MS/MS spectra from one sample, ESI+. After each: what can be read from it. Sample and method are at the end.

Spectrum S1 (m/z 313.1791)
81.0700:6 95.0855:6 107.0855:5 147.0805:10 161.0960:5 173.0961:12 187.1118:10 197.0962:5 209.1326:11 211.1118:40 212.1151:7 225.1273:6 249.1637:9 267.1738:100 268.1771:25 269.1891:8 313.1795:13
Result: Ion formula C20H25O3+; adduct and structure open. It comes off at 3.3 min.

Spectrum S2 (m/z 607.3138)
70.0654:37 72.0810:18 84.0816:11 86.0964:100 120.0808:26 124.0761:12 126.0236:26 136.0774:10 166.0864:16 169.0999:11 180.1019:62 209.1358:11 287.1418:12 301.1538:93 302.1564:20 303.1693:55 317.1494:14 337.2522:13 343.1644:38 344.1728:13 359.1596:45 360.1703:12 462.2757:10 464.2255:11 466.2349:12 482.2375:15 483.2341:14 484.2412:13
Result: C33H43N4O7+; most likely C33H42N4O7 as [M+H]+. No structure assigned. Class: Tetrapyrroles and derivatives. It comes off at 3.3 min.

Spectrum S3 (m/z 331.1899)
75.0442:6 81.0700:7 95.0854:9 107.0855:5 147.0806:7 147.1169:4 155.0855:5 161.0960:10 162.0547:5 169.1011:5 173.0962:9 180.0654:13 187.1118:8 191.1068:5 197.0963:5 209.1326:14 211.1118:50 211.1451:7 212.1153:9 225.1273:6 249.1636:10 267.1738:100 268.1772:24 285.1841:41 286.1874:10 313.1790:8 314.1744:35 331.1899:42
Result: Ion formula C20H27O4+; adduct and structure open. It comes off at 3.5 min.

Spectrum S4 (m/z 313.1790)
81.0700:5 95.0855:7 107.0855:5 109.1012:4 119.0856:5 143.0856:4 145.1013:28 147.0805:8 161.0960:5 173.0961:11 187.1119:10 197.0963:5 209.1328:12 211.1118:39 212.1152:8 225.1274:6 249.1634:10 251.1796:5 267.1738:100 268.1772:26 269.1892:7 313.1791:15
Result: Ion formula C20H25O3+; adduct and structure open. It comes off at 3.5 min.

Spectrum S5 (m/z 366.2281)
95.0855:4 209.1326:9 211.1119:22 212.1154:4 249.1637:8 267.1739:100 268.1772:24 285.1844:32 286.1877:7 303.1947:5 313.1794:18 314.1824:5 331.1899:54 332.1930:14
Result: C20H32NO5+; most likely C20H28O5 as [M+NH4]+. No structure assigned. Class: Prenol lipids. It comes off at 3.5 min.

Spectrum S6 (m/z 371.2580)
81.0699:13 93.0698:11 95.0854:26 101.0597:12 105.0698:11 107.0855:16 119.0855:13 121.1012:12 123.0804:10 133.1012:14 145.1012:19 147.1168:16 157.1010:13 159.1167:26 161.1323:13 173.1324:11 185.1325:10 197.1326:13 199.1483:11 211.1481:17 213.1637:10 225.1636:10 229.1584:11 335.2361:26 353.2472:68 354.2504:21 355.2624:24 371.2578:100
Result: Ion formula C24H35O3+; adduct and structure open. Class: Steroids and steroid derivatives. It comes off at 3.6 min.

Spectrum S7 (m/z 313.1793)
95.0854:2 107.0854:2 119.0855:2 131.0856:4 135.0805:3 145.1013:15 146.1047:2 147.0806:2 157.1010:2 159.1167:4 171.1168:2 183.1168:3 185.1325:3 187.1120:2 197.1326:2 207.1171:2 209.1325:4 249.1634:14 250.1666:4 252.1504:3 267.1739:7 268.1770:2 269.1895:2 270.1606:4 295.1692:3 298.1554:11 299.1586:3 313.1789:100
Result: Ion formula C20H25O3+; adduct and structure open. It comes off at 3.7 min.

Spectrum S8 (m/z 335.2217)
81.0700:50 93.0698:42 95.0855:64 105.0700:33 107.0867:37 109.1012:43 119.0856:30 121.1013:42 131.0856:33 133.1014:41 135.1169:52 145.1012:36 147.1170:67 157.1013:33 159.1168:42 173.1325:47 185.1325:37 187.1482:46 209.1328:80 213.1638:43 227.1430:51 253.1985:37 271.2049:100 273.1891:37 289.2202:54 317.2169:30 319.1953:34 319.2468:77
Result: Ion formula C20H31O4+; adduct and structure open. It comes off at 3.7 min.

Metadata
Organism: Mus musculus
Mass spectrometer: Q-Exactive
Preparation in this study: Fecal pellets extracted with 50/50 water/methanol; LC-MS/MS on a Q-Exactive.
Cage: 3
Genotype: LDLR knockout
Treatment: room air control
Medium: high-fat diet
Latitude and longitude as deposited: 32.84 N, 117.26 W
Extract: 50/50 water/methanol
Dose: 8 weeks
Setting: On counter
Time: collection 14
Material: feces
Project: Mouse Fecal Metabolites
